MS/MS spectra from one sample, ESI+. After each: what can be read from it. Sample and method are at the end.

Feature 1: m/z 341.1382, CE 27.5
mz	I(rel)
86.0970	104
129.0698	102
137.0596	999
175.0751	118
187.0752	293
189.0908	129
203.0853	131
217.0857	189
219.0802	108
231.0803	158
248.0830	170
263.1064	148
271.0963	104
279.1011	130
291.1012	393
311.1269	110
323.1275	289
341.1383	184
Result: The ion is best explained as C20H21O5+.
Peak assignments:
129.0698 C10H9+
137.0596 C8H9O2+
175.0751 C11H11O2+ (loss of C9H10O3)
187.0752 C12H11O2+ (loss of C8H10O3)
189.0908 C12H13O2+ (loss of C8H8O3)
203.0853 C16H11+ (loss of C4H10O5)
217.0857 C13H13O3+ (loss of C7H8O2)
219.0802 C16H11O+ (loss of C4H10O4)
231.0803 C17H11O+ (loss of C3H10O4)
248.0830 C17H12O2+•
263.1064 C18H15O2+ (loss of C2H6O3)
271.0963 C16H15O4+ (loss of C4H6O)
279.1011 C18H15O3+ (loss of C2H6O2)
291.1012 C19H15O3+ (loss of CH6O2)
323.1275 C20H19O4+ (loss of H2O)
341.1383 C20H21O5+ precursor

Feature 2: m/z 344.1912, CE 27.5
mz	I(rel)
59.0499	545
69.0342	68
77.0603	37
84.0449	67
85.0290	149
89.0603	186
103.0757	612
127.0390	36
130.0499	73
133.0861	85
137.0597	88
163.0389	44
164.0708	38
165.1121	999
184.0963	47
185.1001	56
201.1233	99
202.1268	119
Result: Ion C13H30NO9+, likely [M+NH4]+ of C13H26O9; structure open. Class: Organooxygen compounds.
Ranked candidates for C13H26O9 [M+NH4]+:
COCCOCCOCCOC1OC(CO)C(O)C(O)C1O (in silico): 0.16
none of these: 0.84
Peak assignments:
59.0499 C3H7O+
69.0342 C4H5O+
85.0290 C4H5O2+
89.0603 C4H9O2+
103.0757 C5H11O2+
133.0861 C6H13O3+
137.0597 C8H9O2+
163.0389 C9H7O3+ (loss of C4H23NO6)
165.1121 C7H17O4+ (loss of C6H13NO5)
184.0963 C9H14NO3+ (loss of C4H16O6)

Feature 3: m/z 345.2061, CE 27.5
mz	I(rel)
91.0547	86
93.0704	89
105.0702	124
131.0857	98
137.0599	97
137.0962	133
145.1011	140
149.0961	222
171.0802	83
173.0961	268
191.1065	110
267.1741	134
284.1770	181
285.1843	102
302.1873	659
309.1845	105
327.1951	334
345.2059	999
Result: Composition C21H29O4+; not identified further.
Peak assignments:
91.0547 C7H7+
93.0704 C7H9+
105.0702 C8H9+
131.0857 C10H11+
137.0599 C8H9O2+
137.0962 C9H13O+
145.1011 C11H13+
149.0961 C10H13O+ (loss of C11H16O3)
171.0802 C12H11O+ (loss of C9H18O3)
173.0961 C12H13O+ (loss of C9H16O3)
191.1065 C12H15O2+ (loss of C9H14O2)
267.1741 C19H23O+ (loss of C2H6O3)
284.1770 C19H24O2+•
285.1843 C19H25O2+ (loss of C2H4O2)
302.1873 C19H26O3+•
309.1845 C21H25O2+ (loss of 2 H2O)
327.1951 C21H27O3+ (loss of H2O)
345.2059 C21H29O4+ precursor

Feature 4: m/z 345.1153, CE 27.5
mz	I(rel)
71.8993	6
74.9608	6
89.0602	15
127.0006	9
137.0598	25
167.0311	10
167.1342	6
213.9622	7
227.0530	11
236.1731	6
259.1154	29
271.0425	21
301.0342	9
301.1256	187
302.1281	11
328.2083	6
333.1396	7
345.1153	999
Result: Ion C13H22NaO9+, likely [M+Na]+ of C13H22O9; structure open.
Ranked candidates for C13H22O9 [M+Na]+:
CCCCOC1OC(COC(=O)CC(=O)O)C(O)C(O)C1O (in silico): 0.16
CC(C)COC1OC(COC(=O)CC(=O)O)C(O)C(O)C1O (in silico): 0.04
CCC(C)OC1OC(COC(=O)CC(=O)O)C(O)C(O)C1O (in silico): 0.03
none of these: 0.77
Peak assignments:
89.0602 C4H9O2+
127.0006 C3H4NaO4+
137.0598 C8H9O2+
167.0311 C6H8NaO4+ (loss of C7H14O5)
227.0530 C8H12NaO6+ (loss of C5H10O3)
259.1154 C10H20NaO6+ (loss of C3H2O3)
271.0425 C9H12NaO8+ (loss of C4H10O)
301.1256 C12H22NaO7+ (loss of CO2)
345.1153 C13H22NaO9+ precursor

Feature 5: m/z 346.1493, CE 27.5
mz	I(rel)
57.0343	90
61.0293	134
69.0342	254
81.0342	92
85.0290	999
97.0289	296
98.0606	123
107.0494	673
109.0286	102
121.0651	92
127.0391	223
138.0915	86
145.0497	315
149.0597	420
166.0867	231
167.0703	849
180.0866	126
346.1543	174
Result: Composition C15H24NO8+; not identified further. Class: Organooxygen compounds.
Peak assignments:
57.0343 C3H5O+
61.0293 C2H5O2+
69.0342 C4H5O+
81.0342 C5H5O+
85.0290 C4H5O2+
97.0289 C5H5O2+
107.0494 C7H7O+
109.0286 C6H5O2+
121.0651 C8H9O+
127.0391 C6H7O3+
145.0497 C6H9O4+
149.0597 C9H9O2+ (loss of C6H15NO6)
166.0867 C9H12NO2+ (loss of C6H12O6)
167.0703 C9H11O3+ (loss of C6H13NO5)
180.0866 C6H14NO5+ (loss of C9H10O3)

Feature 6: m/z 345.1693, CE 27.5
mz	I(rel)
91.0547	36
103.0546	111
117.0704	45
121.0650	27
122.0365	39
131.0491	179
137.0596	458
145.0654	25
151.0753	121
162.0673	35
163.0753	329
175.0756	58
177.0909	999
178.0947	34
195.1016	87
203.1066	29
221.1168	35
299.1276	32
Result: Composition C20H25O5+; not identified further.
Peak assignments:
103.0546 C8H7+
117.0704 C9H9+
131.0491 C9H7O+
137.0596 C8H9O2+
151.0753 C9H11O2+ (loss of C11H14O3)
163.0753 C10H11O2+ (loss of C10H14O3)
175.0756 C11H11O2+ (loss of C9H14O3)
177.0909 C11H13O2+ (loss of C9H12O3)
195.1016 C11H15O3+ (loss of C9H10O2)

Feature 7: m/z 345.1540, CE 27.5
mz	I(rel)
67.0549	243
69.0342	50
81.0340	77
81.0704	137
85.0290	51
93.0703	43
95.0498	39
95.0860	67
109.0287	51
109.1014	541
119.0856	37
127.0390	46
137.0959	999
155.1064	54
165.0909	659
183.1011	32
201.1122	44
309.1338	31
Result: Composition C16H25O8+; not identified further.
Peak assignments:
67.0549 C5H7+
69.0342 C4H5O+
81.0340 C5H5O+
81.0704 C6H9+
85.0290 C4H5O2+
93.0703 C7H9+
95.0860 C7H11+
109.0287 C6H5O2+
109.1014 C8H13+
127.0390 C6H7O3+
137.0959 C9H13O+
155.1064 C9H15O2+ (loss of C7H10O6)
165.0909 C10H13O2+ (loss of C6H12O6)
201.1122 C10H17O4+ (loss of C6H8O4)

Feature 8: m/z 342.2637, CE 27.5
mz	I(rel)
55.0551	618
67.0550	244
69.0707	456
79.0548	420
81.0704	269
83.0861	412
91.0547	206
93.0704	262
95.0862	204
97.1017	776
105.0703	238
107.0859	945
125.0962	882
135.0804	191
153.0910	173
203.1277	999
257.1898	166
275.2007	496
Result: Ion C19H36NO4+, likely [M+NH4]+ of C19H32O4; structure open.
Peak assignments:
55.0551 C4H7+
67.0550 C5H7+
69.0707 C5H9+
79.0548 C6H7+
81.0704 C6H9+
83.0861 C6H11+
91.0547 C7H7+
93.0704 C7H9+
95.0862 C7H11+
97.1017 C7H13+
105.0703 C8H9+
107.0859 C8H11+
125.0962 C8H13O+
135.0804 C9H11O+
153.0910 C9H13O2+ (loss of C10H23NO2)
203.1277 C10H19O4+ (loss of C9H17N)
257.1898 C18H25O+ (loss of CH11NO3)
275.2007 C18H27O2+ (loss of CH9NO2)

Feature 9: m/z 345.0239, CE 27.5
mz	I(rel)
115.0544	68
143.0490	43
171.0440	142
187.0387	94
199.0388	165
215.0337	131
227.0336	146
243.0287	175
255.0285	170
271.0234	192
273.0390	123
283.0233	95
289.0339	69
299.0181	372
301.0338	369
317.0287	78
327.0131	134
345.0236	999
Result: Composition C16H9O9+; not identified further.
Peak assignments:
199.0388 C12H7O3+ (loss of C4H2O6)
215.0337 C12H7O4+ (loss of C4H2O5)
227.0336 C13H7O4+ (loss of C3H2O5)
243.0287 C13H7O5+ (loss of C3H2O4)
273.0390 C14H9O6+ (loss of C2O3)
289.0339 C14H9O7+ (loss of C2O2)
301.0338 C15H9O7+ (loss of CO2)
317.0287 C15H9O8+ (loss of CO)
345.0236 C16H9O9+ precursor

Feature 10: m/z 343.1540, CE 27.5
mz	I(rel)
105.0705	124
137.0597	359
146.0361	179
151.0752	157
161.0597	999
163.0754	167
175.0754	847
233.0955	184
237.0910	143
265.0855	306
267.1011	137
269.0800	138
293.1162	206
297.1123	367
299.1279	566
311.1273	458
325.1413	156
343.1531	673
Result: Composition C20H23O5+; not identified further.
Peak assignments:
105.0705 C8H9+
137.0597 C8H9O2+
146.0361 C9H6O2+•
151.0752 C9H11O2+ (loss of C11H12O3)
161.0597 C10H9O2+ (loss of C10H14O3)
163.0754 C10H11O2+ (loss of C10H12O3)
175.0754 C11H11O2+ (loss of C9H12O3)
233.0955 C17H13O+ (loss of C3H10O4)
237.0910 C16H13O2+ (loss of C4H10O3)
265.0855 C17H13O3+ (loss of C3H10O2)
267.1011 C17H15O3+ (loss of C3H8O2)
297.1123 C18H17O4+ (loss of C2H6O)
299.1279 C18H19O4+ (loss of C2H4O)
311.1273 C19H19O4+ (loss of CH4O)
343.1531 C20H23O5+ precursor

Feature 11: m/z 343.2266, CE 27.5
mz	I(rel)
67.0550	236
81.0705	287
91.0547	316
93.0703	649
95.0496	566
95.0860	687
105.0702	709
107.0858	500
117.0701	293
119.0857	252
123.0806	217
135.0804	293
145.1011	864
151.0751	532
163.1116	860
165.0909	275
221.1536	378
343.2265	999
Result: Composition C22H31O3+; not identified further.
Peak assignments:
67.0550 C5H7+
81.0705 C6H9+
91.0547 C7H7+
93.0703 C7H9+
95.0496 C6H7O+
95.0860 C7H11+
105.0702 C8H9+
107.0858 C8H11+
117.0701 C9H9+
119.0857 C9H11+
123.0806 C8H11O+
135.0804 C9H11O+
145.1011 C11H13+ (loss of C11H18O3)
151.0751 C9H11O2+ (loss of C13H20O)
163.1116 C11H15O+ (loss of C11H16O2)
165.0909 C10H13O2+ (loss of C12H18O)
221.1536 C14H21O2+ (loss of C8H10O)
343.2265 C22H31O3+ precursor

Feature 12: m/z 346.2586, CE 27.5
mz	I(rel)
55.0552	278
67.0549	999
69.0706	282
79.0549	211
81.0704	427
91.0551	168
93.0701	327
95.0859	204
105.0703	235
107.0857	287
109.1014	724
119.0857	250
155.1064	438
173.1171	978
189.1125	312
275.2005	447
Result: Composition C18H36NO5+; not identified further. Class: Fatty Acyls.
Peak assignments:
55.0552 C4H7+
67.0549 C5H7+
69.0706 C5H9+
79.0549 C6H7+
81.0704 C6H9+
91.0551 C7H7+
93.0701 C7H9+
95.0859 C7H11+
105.0703 C8H9+
107.0857 C8H11+
109.1014 C8H13+
119.0857 C9H11+
155.1064 C9H15O2+ (loss of C9H21NO3)
173.1171 C9H17O3+ (loss of C9H19NO2)
189.1125 C9H17O4+ (loss of C9H19NO)
275.2005 C18H27O2+ (loss of H9NO3)

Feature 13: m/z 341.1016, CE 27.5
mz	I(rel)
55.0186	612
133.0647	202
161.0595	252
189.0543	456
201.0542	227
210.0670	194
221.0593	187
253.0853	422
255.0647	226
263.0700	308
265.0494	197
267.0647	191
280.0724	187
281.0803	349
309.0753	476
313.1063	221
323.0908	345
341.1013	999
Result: Composition C19H17O6+; not identified further.
Peak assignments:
55.0186 C3H3O+
133.0647 C9H9O+
161.0595 C10H9O2+ (loss of C9H8O4)
189.0543 C11H9O3+ (loss of C8H8O3)
201.0542 C12H9O3+ (loss of C7H8O3)
210.0670 C14H10O2+•
221.0593 C15H9O2+ (loss of C4H8O4)
253.0853 C16H13O3+ (loss of C3H4O3)
255.0647 C15H11O4+ (loss of C4H6O2)
263.0700 C17H11O3+ (loss of C2H6O3)
265.0494 C16H9O4+ (loss of C3H8O2)
267.0647 C16H11O4+ (loss of C3H6O2)
280.0724 C17H12O4+•
281.0803 C17H13O4+ (loss of C2H4O2)
309.0753 C18H13O5+ (loss of CH4O)
313.1063 C18H17O5+ (loss of CO)
323.0908 C19H15O5+ (loss of H2O)
341.1013 C19H17O6+ precursor

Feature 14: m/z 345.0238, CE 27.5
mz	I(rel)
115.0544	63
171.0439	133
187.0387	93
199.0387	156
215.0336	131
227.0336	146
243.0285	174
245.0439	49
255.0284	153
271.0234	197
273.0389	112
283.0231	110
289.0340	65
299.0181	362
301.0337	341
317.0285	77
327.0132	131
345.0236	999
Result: Composition C16H9O9+; not identified further.
Peak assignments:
199.0387 C12H7O3+ (loss of C4H2O6)
215.0336 C12H7O4+ (loss of C4H2O5)
227.0336 C13H7O4+ (loss of C3H2O5)
243.0285 C13H7O5+ (loss of C3H2O4)
245.0439 C13H9O5+ (loss of C3O4)
273.0389 C14H9O6+ (loss of C2O3)
289.0340 C14H9O7+ (loss of C2O2)
301.0337 C15H9O7+ (loss of CO2)
317.0285 C15H9O8+ (loss of CO)
345.0236 C16H9O9+ precursor

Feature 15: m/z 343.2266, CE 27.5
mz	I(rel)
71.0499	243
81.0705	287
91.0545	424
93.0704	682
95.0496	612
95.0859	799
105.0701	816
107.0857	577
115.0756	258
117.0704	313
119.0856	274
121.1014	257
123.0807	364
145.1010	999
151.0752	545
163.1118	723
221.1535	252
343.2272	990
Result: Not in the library, but it fragments like Tibolone (C#CC1(O)CCC2C3C(C)CC4=C(CCC(=O)C4)C3CCC21C) offset by +30.0106 = +CH2O. 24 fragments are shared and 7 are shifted. Likely C22H30O3, observed as [M+H]+. The scaffold is a hypothesis.
Peak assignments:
81.0705 C6H9+
91.0545 C7H7+
93.0704 C7H9+
95.0496 C6H7O+
95.0859 C7H11+
105.0701 C8H9+
107.0857 C8H11+
117.0704 C9H9+
119.0856 C9H11+
121.1014 C9H13+
123.0807 C8H11O+
145.1010 C11H13+ (loss of C11H18O3)
151.0752 C9H11O2+ (loss of C13H20O)
163.1118 C11H15O+ (loss of C11H16O2)
343.2272 C22H31O3+ precursor

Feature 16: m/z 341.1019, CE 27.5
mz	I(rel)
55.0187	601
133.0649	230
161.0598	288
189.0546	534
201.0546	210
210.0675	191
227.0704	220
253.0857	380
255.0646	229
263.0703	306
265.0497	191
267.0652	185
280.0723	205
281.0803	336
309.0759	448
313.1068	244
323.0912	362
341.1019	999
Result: Composition C19H17O6+; not identified further.
Peak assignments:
55.0187 C3H3O+
133.0649 C9H9O+
161.0598 C10H9O2+ (loss of C9H8O4)
189.0546 C11H9O3+ (loss of C8H8O3)
201.0546 C12H9O3+ (loss of C7H8O3)
210.0675 C14H10O2+•
227.0704 C14H11O3+ (loss of C5H6O3)
253.0857 C16H13O3+ (loss of C3H4O3)
255.0646 C15H11O4+ (loss of C4H6O2)
263.0703 C17H11O3+ (loss of C2H6O3)
265.0497 C16H9O4+ (loss of C3H8O2)
267.0652 C16H11O4+ (loss of C3H6O2)
280.0723 C17H12O4+•
281.0803 C17H13O4+ (loss of C2H4O2)
309.0759 C18H13O5+ (loss of CH4O)
313.1068 C18H17O5+ (loss of CO)
323.0912 C19H15O5+ (loss of H2O)
341.1019 C19H17O6+ precursor

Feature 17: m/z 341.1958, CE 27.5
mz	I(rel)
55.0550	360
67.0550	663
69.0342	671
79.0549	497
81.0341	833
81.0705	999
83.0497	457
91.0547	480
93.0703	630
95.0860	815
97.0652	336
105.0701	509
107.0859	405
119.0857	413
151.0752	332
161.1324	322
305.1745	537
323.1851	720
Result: Composition C18H29O6+; not identified further.
Peak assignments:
55.0550 C4H7+
67.0550 C5H7+
69.0342 C4H5O+
79.0549 C6H7+
81.0341 C5H5O+
81.0705 C6H9+
83.0497 C5H7O+
91.0547 C7H7+
93.0703 C7H9+
95.0860 C7H11+
97.0652 C6H9O+
105.0701 C8H9+
107.0859 C8H11+
119.0857 C9H11+
151.0752 C9H11O2+ (loss of C9H18O4)
161.1324 C12H17+ (loss of C6H12O6)
305.1745 C18H25O4+ (loss of 2 H2O)
323.1851 C18H27O5+ (loss of H2O)

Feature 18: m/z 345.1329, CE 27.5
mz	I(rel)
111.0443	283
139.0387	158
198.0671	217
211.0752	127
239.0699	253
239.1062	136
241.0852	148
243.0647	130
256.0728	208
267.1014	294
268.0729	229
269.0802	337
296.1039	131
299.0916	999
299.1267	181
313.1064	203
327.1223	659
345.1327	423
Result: Ion C19H21O6+, likely [M+H]+ of C19H20O6; structure open. Class: 2-arylbenzofuran flavonoids.
Peak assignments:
111.0443 C6H7O2+
139.0387 C7H7O3+
198.0671 C13H10O2+•
211.0752 C14H11O2+ (loss of C5H10O4)
239.0699 C15H11O3+ (loss of C4H10O3)
239.1062 C16H15O2+ (loss of C3H6O4)
243.0647 C14H11O4+ (loss of C5H10O2)
256.0728 C15H12O4+•
267.1014 C17H15O3+ (loss of C2H6O3)
268.0729 C16H12O4+•
269.0802 C16H13O4+ (loss of C3H8O2)
296.1039 C18H16O4+•
299.0916 C17H15O5+ (loss of C2H6O)
313.1064 C18H17O5+ (loss of CH4O)
327.1223 C19H19O5+ (loss of H2O)
345.1327 C19H21O6+ precursor

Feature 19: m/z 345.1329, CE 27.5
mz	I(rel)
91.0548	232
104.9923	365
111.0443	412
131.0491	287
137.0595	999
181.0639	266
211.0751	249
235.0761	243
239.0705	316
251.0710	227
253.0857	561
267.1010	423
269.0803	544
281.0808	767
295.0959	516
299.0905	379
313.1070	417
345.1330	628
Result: Ion C19H21O6+, likely [M+H]+ of C19H20O6; structure open.
Peak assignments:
91.0548 C7H7+
111.0443 C6H7O2+
131.0491 C9H7O+
137.0595 C8H9O2+
211.0751 C14H11O2+ (loss of C5H10O4)
235.0761 C16H11O2+ (loss of C3H10O4)
239.0705 C15H11O3+ (loss of C4H10O3)
251.0710 C16H11O3+ (loss of C3H10O3)
253.0857 C16H13O3+ (loss of C3H8O3)
267.1010 C17H15O3+ (loss of C2H6O3)
269.0803 C16H13O4+ (loss of C3H8O2)
281.0808 C17H13O4+ (loss of C2H8O2)
295.0959 C18H15O4+ (loss of CH6O2)
313.1070 C18H17O5+ (loss of CH4O)
345.1330 C19H21O6+ precursor

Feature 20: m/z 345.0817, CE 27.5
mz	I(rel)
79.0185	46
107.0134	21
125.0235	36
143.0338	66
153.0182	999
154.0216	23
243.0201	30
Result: Composition C14H17O10+; not identified further. Class: Organooxygen compounds.
Peak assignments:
79.0185 C5H3O+
143.0338 C6H7O4+
153.0182 C7H5O4+ (loss of C7H12O6)

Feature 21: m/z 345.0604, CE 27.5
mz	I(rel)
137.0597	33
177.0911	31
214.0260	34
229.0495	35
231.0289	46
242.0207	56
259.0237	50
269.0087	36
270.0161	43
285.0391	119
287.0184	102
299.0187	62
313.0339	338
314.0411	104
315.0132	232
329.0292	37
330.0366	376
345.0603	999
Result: Ion C17H13O8+, likely [M+H]+ of C17H12O8; structure open.
Ranked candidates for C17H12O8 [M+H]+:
COc1cc2c(=O)oc3c(OC)c(O)cc4c(=O)oc(c1OC)c2c34: 0.37
COc1c(OC)c2oc(=O)c3cc(O)c(O)c4oc(=O)c(c1C)c2c43: 0.13
COc1cc2c(=O)oc3c(OC)c(OC)cc4c(=O)oc(c1O)c2c34: 0.10
COc1cc2oc(=O)c3c(OC)c(O)cc4oc(=O)c(c1OC)c2c43: 0.03
none of these: 0.37
Peak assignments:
229.0495 C13H9O4+ (loss of C4H4O4)
231.0289 C12H7O5+ (loss of C5H6O3)
259.0237 C13H7O6+ (loss of C4H6O2)
285.0391 C15H9O6+ (loss of C2H4O2)
313.0339 C16H9O7+ (loss of CH4O)
329.0292 C16H9O8+ (loss of CH4)
330.0366 C16H10O8+•
345.0603 C17H13O8+ precursor

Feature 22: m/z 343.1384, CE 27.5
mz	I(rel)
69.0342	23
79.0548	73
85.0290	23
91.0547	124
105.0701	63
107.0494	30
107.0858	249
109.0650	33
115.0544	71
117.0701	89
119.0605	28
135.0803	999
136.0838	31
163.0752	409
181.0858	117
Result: Composition C16H23O8+; not identified further.
Peak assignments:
79.0548 C6H7+
91.0547 C7H7+
105.0701 C8H9+
107.0858 C8H11+
115.0544 C9H7+
117.0701 C9H9+
135.0803 C9H11O+
163.0752 C10H11O2+ (loss of C6H12O6)
181.0858 C10H13O3+ (loss of C6H10O5)

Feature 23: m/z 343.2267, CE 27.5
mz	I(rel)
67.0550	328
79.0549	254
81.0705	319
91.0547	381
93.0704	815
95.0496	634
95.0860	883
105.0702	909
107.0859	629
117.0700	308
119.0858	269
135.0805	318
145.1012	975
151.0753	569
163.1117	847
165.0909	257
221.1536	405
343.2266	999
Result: Composition C22H31O3+; not identified further.
Peak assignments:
67.0550 C5H7+
79.0549 C6H7+
81.0705 C6H9+
91.0547 C7H7+
93.0704 C7H9+
95.0496 C6H7O+
95.0860 C7H11+
105.0702 C8H9+
107.0859 C8H11+
117.0700 C9H9+
119.0858 C9H11+
135.0805 C9H11O+
145.1012 C11H13+ (loss of C11H18O3)
151.0753 C9H11O2+ (loss of C13H20O)
163.1117 C11H15O+ (loss of C11H16O2)
165.0909 C10H13O2+ (loss of C12H18O)
221.1536 C14H21O2+ (loss of C8H10O)
343.2266 C22H31O3+ precursor

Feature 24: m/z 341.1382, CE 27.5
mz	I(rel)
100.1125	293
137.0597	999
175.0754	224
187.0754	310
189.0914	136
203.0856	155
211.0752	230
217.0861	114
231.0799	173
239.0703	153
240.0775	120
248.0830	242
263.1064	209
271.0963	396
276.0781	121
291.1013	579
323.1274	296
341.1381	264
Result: Composition C20H21O5+; not identified further.
Peak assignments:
137.0597 C8H9O2+
175.0754 C11H11O2+ (loss of C9H10O3)
187.0754 C12H11O2+ (loss of C8H10O3)
189.0914 C12H13O2+ (loss of C8H8O3)
203.0856 C16H11+ (loss of C4H10O5)
211.0752 C14H11O2+ (loss of C6H10O3)
217.0861 C13H13O3+ (loss of C7H8O2)
231.0799 C17H11O+ (loss of C3H10O4)
239.0703 C15H11O3+ (loss of C5H10O2)
240.0775 C15H12O3+•
248.0830 C17H12O2+•
263.1064 C18H15O2+ (loss of C2H6O3)
271.0963 C16H15O4+ (loss of C4H6O)
276.0781 C18H12O3+•
291.1013 C19H15O3+ (loss of CH6O2)
323.1274 C20H19O4+ (loss of H2O)
341.1381 C20H21O5+ precursor

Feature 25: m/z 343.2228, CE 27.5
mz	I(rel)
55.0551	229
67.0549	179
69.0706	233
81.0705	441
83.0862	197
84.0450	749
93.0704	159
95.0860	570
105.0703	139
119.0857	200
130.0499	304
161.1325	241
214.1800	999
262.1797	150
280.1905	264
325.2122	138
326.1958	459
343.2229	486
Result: Ion C17H31N2O5+, likely [M+H]+ of C17H30N2O5; structure open. Class: Carboxylic acids and derivatives.
Peak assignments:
55.0551 C4H7+
67.0549 C5H7+
69.0706 C5H9+
81.0705 C6H9+
83.0862 C6H11+
84.0450 C4H6NO+
93.0704 C7H9+
95.0860 C7H11+
105.0703 C8H9+
119.0857 C9H11+
130.0499 C5H8NO3+
161.1325 C12H17+ (loss of C5H14N2O5)
214.1800 C12H24NO2+ (loss of C5H7NO3)
262.1797 C16H24NO2+ (loss of CH7NO3)
280.1905 C16H26NO3+ (loss of CH5NO2)
325.2122 C17H29N2O4+ (loss of H2O)
326.1958 C17H28NO5+ (loss of NH3)
343.2229 C17H31N2O5+ precursor

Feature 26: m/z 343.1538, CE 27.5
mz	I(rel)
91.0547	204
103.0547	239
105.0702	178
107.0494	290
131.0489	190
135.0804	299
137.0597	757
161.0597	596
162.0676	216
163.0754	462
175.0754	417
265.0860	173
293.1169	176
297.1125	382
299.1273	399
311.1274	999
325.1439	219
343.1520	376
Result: Composition C20H23O5+; not identified further.
Peak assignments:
91.0547 C7H7+
103.0547 C8H7+
105.0702 C8H9+
107.0494 C7H7O+
131.0489 C9H7O+
135.0804 C9H11O+
137.0597 C8H9O2+
161.0597 C10H9O2+ (loss of C10H14O3)
162.0676 C10H10O2+•
163.0754 C10H11O2+ (loss of C10H12O3)
175.0754 C11H11O2+ (loss of C9H12O3)
265.0860 C17H13O3+ (loss of C3H10O2)
293.1169 C19H17O3+ (loss of CH6O2)
297.1125 C18H17O4+ (loss of C2H6O)
299.1273 C18H19O4+ (loss of C2H4O)
311.1274 C19H19O4+ (loss of CH4O)
325.1439 C20H21O4+ (loss of H2O)
343.1520 C20H23O5+ precursor

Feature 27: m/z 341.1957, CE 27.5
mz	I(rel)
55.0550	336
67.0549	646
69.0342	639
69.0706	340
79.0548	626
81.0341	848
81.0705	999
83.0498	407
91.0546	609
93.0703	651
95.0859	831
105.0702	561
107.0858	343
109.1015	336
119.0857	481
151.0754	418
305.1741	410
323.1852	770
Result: Composition C18H29O6+; not identified further.
Peak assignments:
55.0550 C4H7+
67.0549 C5H7+
69.0342 C4H5O+
69.0706 C5H9+
79.0548 C6H7+
81.0341 C5H5O+
81.0705 C6H9+
83.0498 C5H7O+
91.0546 C7H7+
93.0703 C7H9+
95.0859 C7H11+
105.0702 C8H9+
107.0858 C8H11+
109.1015 C8H13+
119.0857 C9H11+
151.0754 C9H11O2+ (loss of C9H18O4)
305.1741 C18H25O4+ (loss of 2 H2O)
323.1852 C18H27O5+ (loss of H2O)

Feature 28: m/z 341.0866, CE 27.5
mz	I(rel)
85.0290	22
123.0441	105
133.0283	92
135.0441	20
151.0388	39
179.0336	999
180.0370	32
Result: Level 2: Esculin | C15H16O9 | [M+H]+ | O=c1ccc2cc(OC3OC(CO)C(O)C(O)C3O)c(O)cc2o1 Could also be Cichoriin (O=c1ccc2cc(O)c(OC3OC(CO)C(O)C(O)C3O)cc2o1). Compound class: Phenylpropanoids and polyketides > Coumarins and derivatives. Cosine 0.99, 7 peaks.
Peak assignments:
85.0290 C4H5O2+
123.0441 C7H7O2+
133.0283 C8H5O2+
135.0441 C8H7O2+
151.0388 C8H7O3+ (loss of C7H10O6)
179.0336 C9H7O4+ (loss of C6H10O5)

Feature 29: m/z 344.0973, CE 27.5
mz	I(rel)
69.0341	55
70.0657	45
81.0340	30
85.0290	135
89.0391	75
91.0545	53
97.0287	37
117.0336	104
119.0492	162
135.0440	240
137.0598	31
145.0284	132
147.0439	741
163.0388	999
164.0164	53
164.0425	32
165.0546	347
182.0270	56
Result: Level 4: C14H18NO9+.
Peak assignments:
69.0341 C4H5O+
70.0657 C4H8N+
85.0290 C4H5O2+
89.0391 C7H5+
91.0545 C7H7+
117.0336 C8H5O+
119.0492 C8H7O+
135.0440 C8H7O2+
145.0284 C9H5O2+ (loss of C5H13NO7)
147.0439 C9H7O2+ (loss of C5H11NO7)
163.0388 C9H7O3+ (loss of C5H11NO6)
165.0546 C9H9O3+ (loss of C5H9NO6)

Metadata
Species named by the depositors: Stachyurus yunnanensis
Mass spectrometer: Q Exactive
Dataset: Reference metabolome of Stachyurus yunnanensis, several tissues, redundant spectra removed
